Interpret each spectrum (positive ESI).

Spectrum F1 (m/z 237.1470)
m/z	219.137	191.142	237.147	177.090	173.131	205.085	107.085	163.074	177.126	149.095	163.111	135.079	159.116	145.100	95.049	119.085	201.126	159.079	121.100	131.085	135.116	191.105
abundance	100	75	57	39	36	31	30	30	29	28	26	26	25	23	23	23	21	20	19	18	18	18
assignment	C14H19O2+ (H2O lost)	C13H19O+ (CH2O2 lost)	C14H21O3+ precursor	C11H13O2+ (C3H8O lost)	C13H17+ (CH2O2 + H2O lost)	-	C8H11+	C10H11O2+ (C4H10O lost)	C12H17O+ (C2H4O2 lost)	C10H13O+ (C4H8O2 lost)	C11H15O+ (C3H6O2 lost)	C9H11O+	C12H15+ (C2H6O3 lost)	C11H13+ (C3H8O3 lost)	-	C9H11+	C14H17O+ (2 H2O lost)	C11H11O+ (C3H10O2 lost)	C9H13+	C10H11+	C10H15+	C12H15O2+ (C2H6O lost)
What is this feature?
Level 3: related to the [M+H]+ ion of Damsin, C=C1C(=O)OC2C1CCC(C)C1CCC(=O)C12C, with -C (-12.0000 Da). That gives C14H20O3 ([M+H]+). The link is tentative. RT 7.7 min.

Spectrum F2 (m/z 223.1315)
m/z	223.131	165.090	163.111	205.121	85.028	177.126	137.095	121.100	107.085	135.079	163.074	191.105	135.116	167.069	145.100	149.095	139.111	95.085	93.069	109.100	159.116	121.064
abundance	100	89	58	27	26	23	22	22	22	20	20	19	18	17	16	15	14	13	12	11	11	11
assignment	C13H19O3+ precursor	C10H13O2+ (C3H6O lost)	C11H15O+ (C2H4O2 lost)	C13H17O2+ (H2O lost)	C4H5O2+	C12H17O+ (CH2O2 lost)	C9H13O+ (C4H6O2 lost)	C9H13+	C8H11+	C9H11O+ (C4H8O2 lost)	C10H11O2+ (C3H8O lost)	C12H15O2+ (CH4O lost)	C10H15+ (C3H4O3 lost)	C9H11O3+ (C4H8 lost)	C11H13+ (C2H6O3 lost)	C10H13O+ (C3H6O2 lost)	C9H15O+ (C4H4O2 lost)	C7H11+	C7H9+	C8H13+	C12H15+ (CH2O2 + H2O lost)	C8H9O+
Identity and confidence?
Composition C13H19O3+; not identified further. Confidence 1.00. RT 7.8 min.

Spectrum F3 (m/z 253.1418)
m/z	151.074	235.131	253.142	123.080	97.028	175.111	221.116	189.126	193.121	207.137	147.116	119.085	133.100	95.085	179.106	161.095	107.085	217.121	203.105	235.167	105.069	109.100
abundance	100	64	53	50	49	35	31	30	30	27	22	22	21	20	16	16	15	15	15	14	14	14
assignment	C9H11O2+	C14H19O3+ (H2O lost)	C14H21O4+ precursor	C8H11O+	C5H5O2+	C12H15O+ (C2H6O3 lost)	C13H17O3+ (CH4O lost)	C13H17O+ (CH2O2 + H2O lost)	C12H17O2+ (C2H4O2 lost)	C13H19O2+ (CH2O2 lost)	C11H15+	C9H11+	C10H13+	C7H11+	C11H15O2+ (C3H6O2 lost)	C11H13O+ (C3H8O3 lost)	C8H11+	C14H17O2+ (2 H2O lost)	C13H15O2+ (CH6O2 lost)	-	C8H9+	C8H13+
Best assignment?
C14H21O4+; most likely C14H20O4 as [M+H]+. No structure assigned. Confidence 0.85. RT 7.8 min.

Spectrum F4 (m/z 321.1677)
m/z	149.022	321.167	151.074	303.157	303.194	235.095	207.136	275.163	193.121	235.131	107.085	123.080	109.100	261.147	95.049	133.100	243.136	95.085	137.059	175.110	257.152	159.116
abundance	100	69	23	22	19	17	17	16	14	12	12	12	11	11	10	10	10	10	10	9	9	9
assignment	C8H5O3+	C18H25O5+ precursor	C9H11O2+	C18H23O4+ (H2O lost)	-	C13H15O4+ (C5H10O lost)	C13H19O2+	C17H23O3+ (CH2O2 lost)	C12H17O2+	C14H19O3+ (C4H6O2 lost)	C8H11+	C8H11O+	C8H13+	C16H21O3+ (C2H4O2 lost)	C6H7O+	C10H13+	C16H19O2+ (C2H6O3 lost)	C7H11+	C8H9O2+	C12H15O+	C17H21O2+ (CH2O2 + H2O lost)	C12H15+
What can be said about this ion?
Composition C18H25O5+; not identified further. Confidence 0.99. RT 7.8 min.

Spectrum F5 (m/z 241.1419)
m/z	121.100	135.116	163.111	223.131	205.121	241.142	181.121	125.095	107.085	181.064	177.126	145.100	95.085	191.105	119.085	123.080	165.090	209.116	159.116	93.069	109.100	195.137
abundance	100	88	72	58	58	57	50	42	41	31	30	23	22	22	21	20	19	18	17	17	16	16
assignment	C9H13+	C10H15+	C11H15O+ (C2H6O3 lost)	C13H19O3+ (H2O lost)	C13H17O2+ (2 H2O lost)	C13H21O4+ precursor	C11H17O2+ (C2H4O2 lost)	C8H13O+	C8H11+	-	C12H17O+ (CH2O2 + H2O lost)	C11H13+ (C2H8O4 lost)	C7H11+	C12H15O2+ (CH6O2 lost)	C9H11+	C8H11O+	C10H13O2+ (C3H8O2 lost)	C12H17O3+ (CH4O lost)	C12H15+ (CH6O4 lost)	C7H9+	C8H13+	C12H19O2+ (CH2O2 lost)
What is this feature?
C13H21O4+; most likely C13H20O4 as [M+H]+. No structure assigned. Confidence 0.95. RT 7.8 min.

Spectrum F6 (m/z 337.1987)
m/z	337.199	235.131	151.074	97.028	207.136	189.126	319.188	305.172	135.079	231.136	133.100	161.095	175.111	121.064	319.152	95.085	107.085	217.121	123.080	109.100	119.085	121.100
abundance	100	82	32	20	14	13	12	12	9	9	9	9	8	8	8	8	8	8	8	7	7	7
assignment	C19H29O5+ precursor	C14H19O3+	C9H11O2+	C5H5O2+	C13H19O2+	C13H17O+	C19H27O4+ (H2O lost)	C18H25O4+ (CH4O lost)	C9H11O+	C15H19O2+	C10H13+	C11H13O+	C12H15O+	C8H9O+	-	C7H11+	C8H11+	C14H17O2+	C8H11O+	C8H13+	C9H11+	C9H13+
Which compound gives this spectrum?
Composition C19H29O5+; not identified further. Confidence 1.00. RT 7.8 min.

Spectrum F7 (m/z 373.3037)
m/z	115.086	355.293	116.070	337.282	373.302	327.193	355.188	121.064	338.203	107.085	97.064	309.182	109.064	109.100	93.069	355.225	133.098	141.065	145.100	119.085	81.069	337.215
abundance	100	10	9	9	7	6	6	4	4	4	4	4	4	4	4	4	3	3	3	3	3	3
assignment	C5H11N2O+	C20H39N2O3+ (H2O lost)	C5H10NO2+	C20H37N2O2+ (2 H2O lost)	C20H41N2O4+ precursor	-	-	C8H9O+	-	C8H11+	-	-	-	-	-	-	-	-	-	-	-	-
Identity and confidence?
C20H41N2O4+; most likely C20H40N2O4 as [M+H]+. No structure assigned. Likely class: Carboxylic acids and derivatives. Confidence 0.95. RT 7.8 min.

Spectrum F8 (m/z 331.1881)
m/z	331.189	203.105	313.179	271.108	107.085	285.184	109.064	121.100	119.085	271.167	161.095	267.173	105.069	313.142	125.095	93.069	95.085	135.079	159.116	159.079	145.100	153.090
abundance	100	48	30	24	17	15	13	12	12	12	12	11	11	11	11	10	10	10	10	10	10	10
assignment	C20H27O4+ precursor	C13H15O2+	-	-	C8H11+	C19H25O2+ (CH2O2 lost)	C7H9O+	C9H13+	C9H11+	C18H23O2+ (C2H4O2 lost)	C11H13O+	C19H23O+ (CH2O2 + H2O lost)	C8H9+	-	C8H13O+	C7H9+	C7H11+	C9H11O+	C12H15+	C11H11O+	C11H13+	C9H13O2+
Identity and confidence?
Composition C20H27O4+; not identified further. Confidence 1.00. RT 7.8 min.

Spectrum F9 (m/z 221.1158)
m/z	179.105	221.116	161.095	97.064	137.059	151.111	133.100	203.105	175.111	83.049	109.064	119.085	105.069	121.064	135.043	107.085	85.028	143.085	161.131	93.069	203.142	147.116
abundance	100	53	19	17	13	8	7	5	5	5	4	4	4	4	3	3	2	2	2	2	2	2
assignment	C11H15O2+ (C2H2O lost)	C13H17O3+ precursor	C11H13O+ (C2H4O2 lost)	C6H9O+	C8H9O2+ (C5H8O lost)	C10H15O+ (C3H2O2 lost)	C10H13+ (C3H4O3 lost)	C13H15O2+ (H2O lost)	C12H15O+ (CH2O2 lost)	C5H7O+	-	-	-	-	-	-	-	-	-	-	-	-
What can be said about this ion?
Composition C13H17O3+; not identified further. Confidence 1.00. May be an in-source fragment of F3. RT 7.8 min.

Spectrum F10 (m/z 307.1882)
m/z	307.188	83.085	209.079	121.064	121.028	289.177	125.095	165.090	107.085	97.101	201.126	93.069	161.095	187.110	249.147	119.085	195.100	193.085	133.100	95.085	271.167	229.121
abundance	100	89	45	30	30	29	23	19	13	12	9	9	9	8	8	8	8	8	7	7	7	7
assignment	C18H27O4+ precursor	C6H11+	C11H13O4+ (C7H14 lost)	C8H9O+	C7H5O2+	C18H25O3+ (H2O lost)	C8H13O+	C10H13O2+	C8H11+	C7H13+	C14H17O+	C7H9+	C11H13O+	C13H15O+	C15H21O3+ (C3H6O lost)	C9H11+	C11H15O3+	C11H13O3+	C10H13+	C7H11+	C18H23O2+ (2 H2O lost)	C15H17O2+ (C3H10O2 lost)
What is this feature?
Composition C18H27O4+; not identified further. Confidence 0.99. RT 7.8 min.

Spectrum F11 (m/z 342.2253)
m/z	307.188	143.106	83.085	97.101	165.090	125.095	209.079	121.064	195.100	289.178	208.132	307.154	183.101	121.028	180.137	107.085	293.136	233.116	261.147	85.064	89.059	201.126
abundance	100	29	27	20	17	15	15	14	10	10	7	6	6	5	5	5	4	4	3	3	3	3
assignment	C18H27O4+ (H2O + NH3 lost)	C8H15O2+	C6H11+	C7H13+	C10H13O2+	C8H13O+	-	C8H9O+	C11H15O3+	C18H25O3+ (2 H2O + NH3 lost)	C12H18NO2+	-	C10H15O3+	C7H5O2+	C11H18NO+	C8H11+	-	-	-	-	-	-
Identity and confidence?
Composition C18H32NO5+; not identified further. Confidence 0.97. RT 7.9 min.

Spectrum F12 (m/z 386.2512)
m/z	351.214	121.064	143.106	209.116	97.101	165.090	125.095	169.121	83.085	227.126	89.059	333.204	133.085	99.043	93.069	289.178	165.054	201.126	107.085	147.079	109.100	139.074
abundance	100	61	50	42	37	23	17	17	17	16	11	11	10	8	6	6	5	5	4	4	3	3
assignment	C20H31O5+ (H2O + NH3 lost)	C8H9O+	C8H15O2+	C12H17O3+	C7H13+	C10H13O2+	C8H13O+	C10H17O2+	C6H11+	C12H19O4+	C4H9O2+	C20H29O4+ (2 H2O + NH3 lost)	C6H13O3+	C5H7O2+	C7H9+	C18H25O3+ (C2H11NO3 lost)	C9H9O3+	C14H17O+	C8H11+	C10H11O+	-	-
What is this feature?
Composition C20H36NO6+; not identified further. Confidence 0.98. RT 7.9 min.

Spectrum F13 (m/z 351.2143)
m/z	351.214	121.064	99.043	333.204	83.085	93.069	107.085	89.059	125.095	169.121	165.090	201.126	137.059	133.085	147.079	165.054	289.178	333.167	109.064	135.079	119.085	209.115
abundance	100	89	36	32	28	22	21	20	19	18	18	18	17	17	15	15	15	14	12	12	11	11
assignment	C20H31O5+ precursor	C8H9O+	C5H7O2+	C20H29O4+ (H2O lost)	C6H11+	C7H9+	C8H11+	-	C8H13O+	C10H17O2+	C10H13O2+	C14H17O+	C8H9O2+	-	C10H11O+	C9H9O3+	C18H25O3+ (C2H6O2 lost)	-	C7H9O+	C9H11O+	C9H11+	C12H17O3+
What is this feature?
Composition C20H31O5+; not identified further. Confidence 1.00. RT 7.9 min.

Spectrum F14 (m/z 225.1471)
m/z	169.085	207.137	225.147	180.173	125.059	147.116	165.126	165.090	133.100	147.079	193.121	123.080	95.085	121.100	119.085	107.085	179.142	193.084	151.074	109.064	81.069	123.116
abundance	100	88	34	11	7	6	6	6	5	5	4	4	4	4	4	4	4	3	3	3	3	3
assignment	C9H13O3+ (C4H8 lost)	C13H19O2+ (H2O lost)	C13H21O3+ precursor	-	C7H9O2+	C11H15+ (C2H6O3 lost)	C11H17O+ (C2H4O2 lost)	C10H13O2+ (C3H8O lost)	C10H13+ (C3H8O3 lost)	C10H11O+ (C3H10O2 lost)	C12H17O2+ (CH4O lost)	C8H11O+	-	-	-	-	-	-	-	-	-	-
Which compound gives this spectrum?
C13H21O3+; most likely C13H20O3 as [M+H]+. No structure assigned. Confidence 0.98. RT 7.9 min.

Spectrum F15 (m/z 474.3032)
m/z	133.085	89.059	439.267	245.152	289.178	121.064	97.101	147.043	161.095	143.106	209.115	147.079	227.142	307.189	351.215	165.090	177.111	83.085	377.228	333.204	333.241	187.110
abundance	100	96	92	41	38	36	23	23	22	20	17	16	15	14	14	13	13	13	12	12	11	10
assignment	C6H13O3+	C4H9O2+	C24H39O7+ (H2O + NH3 lost)	C16H21O2+	-	C8H9O+	C7H13+	C9H7O2+	C11H13O+	C8H15O2+	C12H17O3+	C10H11O+	C16H19O+	-	-	C10H13O2+	C8H17O4+	C6H11+	-	-	C21H33O3+	C13H15O+
Annotation?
C24H44NO8+; most likely C24H40O8 as [M+NH4]+. No structure assigned. Confidence 0.92. RT 7.9 min.

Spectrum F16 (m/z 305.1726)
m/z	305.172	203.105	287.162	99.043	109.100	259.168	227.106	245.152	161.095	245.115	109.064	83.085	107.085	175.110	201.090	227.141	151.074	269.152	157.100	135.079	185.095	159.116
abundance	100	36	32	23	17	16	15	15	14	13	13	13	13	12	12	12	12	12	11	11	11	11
assignment	C18H25O4+ precursor	C13H15O2+	C18H23O3+ (H2O lost)	C5H7O2+	C8H13+	C17H23O2+ (CH2O2 lost)	C15H15O2+ (C3H10O2 lost)	C16H21O2+ (C2H4O2 lost)	C11H13O+	C15H17O3+ (C3H8O lost)	C7H9O+	C6H11+	C8H11+	C12H15O+	C13H13O2+	C16H19O+ (C2H6O3 lost)	C9H11O2+	C18H21O2+ (2 H2O lost)	C12H13+	C9H11O+	C13H13O+	C12H15+
What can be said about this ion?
Composition C18H25O4+; not identified further. Confidence 1.00. RT 7.9 min.

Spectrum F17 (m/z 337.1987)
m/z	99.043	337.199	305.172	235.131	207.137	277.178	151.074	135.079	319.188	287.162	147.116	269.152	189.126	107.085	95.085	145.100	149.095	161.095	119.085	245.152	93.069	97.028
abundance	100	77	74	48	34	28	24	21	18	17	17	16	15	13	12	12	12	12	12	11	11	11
assignment	C5H7O2+	C19H29O5+ precursor	C18H25O4+ (CH4O lost)	C14H19O3+	C13H19O2+	C17H25O3+ (C2H4O2 lost)	C9H11O2+	C9H11O+	C19H27O4+ (H2O lost)	C18H23O3+ (CH6O2 lost)	C11H15+	C18H21O2+ (CH8O3 lost)	C13H17O+	C8H11+	C7H11+	C11H13+	C10H13O+	C11H13O+	C9H11+	C16H21O2+ (C3H8O3 lost)	C7H9+	C5H5O2+
Best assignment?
Composition C19H29O5+; not identified further. Confidence 0.96. RT 7.9 min.

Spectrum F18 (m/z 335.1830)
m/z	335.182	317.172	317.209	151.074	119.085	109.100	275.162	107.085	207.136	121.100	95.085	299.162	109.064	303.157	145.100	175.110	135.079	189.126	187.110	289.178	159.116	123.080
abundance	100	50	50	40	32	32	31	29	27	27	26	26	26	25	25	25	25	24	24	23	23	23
assignment	C19H27O5+ precursor	C19H25O4+ (H2O lost)	-	C9H11O2+	C9H11+	C8H13+	C17H23O3+ (C2H4O2 lost)	C8H11+	C13H19O2+	C9H13+	C7H11+	C19H23O3+ (2 H2O lost)	C7H9O+	C18H23O4+ (CH4O lost)	C11H13+	C12H15O+	C9H11O+	C13H17O+	C13H15O+	C18H25O3+ (CH2O2 lost)	C12H15+	C8H11O+
Identity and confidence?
Composition C19H27O5+; not identified further. Confidence 0.99. RT 7.9 min.

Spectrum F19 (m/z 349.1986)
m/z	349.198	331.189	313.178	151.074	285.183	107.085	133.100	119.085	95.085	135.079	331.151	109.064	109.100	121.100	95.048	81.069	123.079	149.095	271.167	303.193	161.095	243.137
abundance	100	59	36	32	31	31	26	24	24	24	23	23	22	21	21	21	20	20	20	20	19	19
assignment	C20H29O5+ precursor	C20H27O4+ (H2O lost)	C20H25O3+ (2 H2O lost)	C9H11O2+	C19H25O2+ (CH2O2 + H2O lost)	C8H11+	C10H13+	C9H11+	C7H11+	C9H11O+	-	C7H9O+	C8H13+	C9H13+	C6H7O+	C6H9+	C8H11O+	C10H13O+	C18H23O2+ (C2H6O3 lost)	C19H27O3+ (CH2O2 lost)	C11H13O+	C16H19O2+
What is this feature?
Composition C20H29O5+; not identified further. Confidence 1.00. RT 7.9 min.

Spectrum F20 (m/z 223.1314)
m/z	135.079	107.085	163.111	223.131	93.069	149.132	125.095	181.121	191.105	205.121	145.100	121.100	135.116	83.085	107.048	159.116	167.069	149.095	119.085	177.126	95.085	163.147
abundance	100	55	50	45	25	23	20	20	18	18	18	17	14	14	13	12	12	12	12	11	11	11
assignment	C9H11O+ (C4H8O2 lost)	C8H11+	C11H15O+ (C2H4O2 lost)	C13H19O3+ precursor	C7H9+	C11H17+ (C2H2O3 lost)	C8H13O+ (C5H6O2 lost)	-	C12H15O2+ (CH4O lost)	C13H17O2+ (H2O lost)	C11H13+ (C2H6O3 lost)	C9H13+	C10H15+ (C3H4O3 lost)	-	-	C12H15+ (CH2O2 + H2O lost)	C9H11O3+ (C4H8 lost)	C10H13O+ (C3H6O2 lost)	C9H11+	C12H17O+ (CH2O2 lost)	C7H11+	-
What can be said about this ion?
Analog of Eremofortin B (CC(C)=C1CC2(C)C(=CC1=O)C1OC1C(O)C2C); mass difference -26.0157, -C2H2. Likely C13H18O3, observed as [M+H]+. The formula is firmer than the structure. RT 7.9 min.

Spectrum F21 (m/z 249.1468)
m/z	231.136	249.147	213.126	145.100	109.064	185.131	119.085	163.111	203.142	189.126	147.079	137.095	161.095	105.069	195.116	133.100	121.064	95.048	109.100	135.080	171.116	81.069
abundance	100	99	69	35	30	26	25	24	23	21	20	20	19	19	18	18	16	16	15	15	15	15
assignment	C15H19O2+ (H2O lost)	C15H21O3+ precursor	C15H17O+ (2 H2O lost)	C11H13+	C7H9O+	C14H17+ (CH2O2 + H2O lost)	C9H11+	C11H15O+ (C4H6O2 lost)	C14H19O+ (CH2O2 lost)	C13H17O+ (C2H4O2 lost)	C10H11O+	C9H13O+	C11H13O+ (C4H8O2 lost)	C8H9+	C15H15+ (3 H2O lost)	C10H13+	C8H9O+	C6H7O+	C8H13+	C9H11O+	C13H15+ (C2H6O3 lost)	C6H9+
What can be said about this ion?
Composition C15H21O3+; not identified further. Likely class: Prenol lipids. Confidence 0.99. RT 7.9 min.

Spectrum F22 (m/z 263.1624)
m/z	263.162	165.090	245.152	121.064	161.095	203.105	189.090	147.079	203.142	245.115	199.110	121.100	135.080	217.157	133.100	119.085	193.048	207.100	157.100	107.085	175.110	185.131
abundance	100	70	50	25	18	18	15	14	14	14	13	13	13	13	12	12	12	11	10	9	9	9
assignment	C16H23O3+ precursor	C10H13O2+ (C6H10O lost)	C16H21O2+ (H2O lost)	C8H9O+	C11H13O+	C13H15O2+ (C3H8O lost)	C12H13O2+ (C4H10O lost)	C10H11O+	C14H19O+ (C2H4O2 lost)	-	C14H15O+ (C2H8O2 lost)	C9H13+	C9H11O+	C15H21O+ (CH2O2 lost)	C10H13+	C9H11+	-	C12H15O3+ (C4H8 lost)	C12H13+	C8H11+	C12H15O+ (C4H8O2 lost)	C14H17+ (C2H6O3 lost)
Annotation?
Composition C16H23O3+; not identified further. Confidence 1.00. RT 7.9 min.

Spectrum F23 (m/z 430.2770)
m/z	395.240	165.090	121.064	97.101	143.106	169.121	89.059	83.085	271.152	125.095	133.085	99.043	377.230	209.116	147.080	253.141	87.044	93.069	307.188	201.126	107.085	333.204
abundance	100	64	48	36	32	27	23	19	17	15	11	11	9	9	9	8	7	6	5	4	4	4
assignment	C22H35O6+ (H2O + NH3 lost)	C10H13O2+	C8H9O+	C7H13+	C8H15O2+	C10H17O2+	C4H9O2+	C6H11+	C14H23O5+	C8H13O+	C6H13O3+	C5H7O2+	C22H33O5+ (2 H2O + NH3 lost)	C12H17O3+	C10H11O+	C14H21O4+	C4H7O2+	C7H9+	-	C14H17O+	C8H11+	C20H29O4+ (C2H11NO3 lost)
What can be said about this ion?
C22H40NO7+; most likely C22H36O7 as [M+NH4]+. No structure assigned. Confidence 0.98. RT 8.0 min.

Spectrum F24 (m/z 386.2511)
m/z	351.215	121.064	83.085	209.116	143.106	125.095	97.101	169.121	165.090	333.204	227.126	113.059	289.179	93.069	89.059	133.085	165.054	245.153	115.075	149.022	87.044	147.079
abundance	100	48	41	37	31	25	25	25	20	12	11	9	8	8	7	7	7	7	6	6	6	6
assignment	C20H31O5+ (H2O + NH3 lost)	C8H9O+	C6H11+	C12H17O3+	C8H15O2+	C8H13O+	C7H13+	C10H17O2+	C10H13O2+	C20H29O4+ (2 H2O + NH3 lost)	C12H19O4+	C6H9O2+	C18H25O3+ (C2H11NO3 lost)	C7H9+	C4H9O2+	C6H13O3+	C9H9O3+	-	C6H11O2+	C8H5O3+	C4H7O2+	C10H11O+
What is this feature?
C20H36NO6+; most likely C20H32O6 as [M+NH4]+. No structure assigned. Confidence 0.97. RT 8.0 min.

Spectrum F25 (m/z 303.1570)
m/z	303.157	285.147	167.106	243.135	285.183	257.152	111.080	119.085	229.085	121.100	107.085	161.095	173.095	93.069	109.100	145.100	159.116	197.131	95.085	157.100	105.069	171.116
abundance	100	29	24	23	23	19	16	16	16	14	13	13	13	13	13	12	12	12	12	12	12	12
assignment	C18H23O4+ precursor	C18H21O3+ (H2O lost)	C10H15O2+	-	-	C17H21O2+ (CH2O2 lost)	C7H11O+	C9H11+	C14H13O3+ (C4H10O lost)	C9H13+	C8H11+	C11H13O+	C12H13O+	C7H9+	C8H13+	C11H13+	C12H15+	C15H17+	C7H11+	C12H13+	C8H9+	C13H15+
What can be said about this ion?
Composition C18H23O4+; not identified further. Confidence 0.99. RT 8.0 min.

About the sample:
Source given for the study: environmental samples
Mass spectrometer: Q Exactive
Preparation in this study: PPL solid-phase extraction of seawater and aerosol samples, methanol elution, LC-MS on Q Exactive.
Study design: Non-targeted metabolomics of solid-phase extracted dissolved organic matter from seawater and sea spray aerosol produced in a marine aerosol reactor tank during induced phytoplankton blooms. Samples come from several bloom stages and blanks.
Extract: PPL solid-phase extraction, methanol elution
Material: seawater dissolved organic matter
Time: bloom 3
Study: IIN - MART2018 Sea Spray Aerosol
Keywords: Aerosol, DOM, Sea Spray Aerosol, Non-targted metabolomics
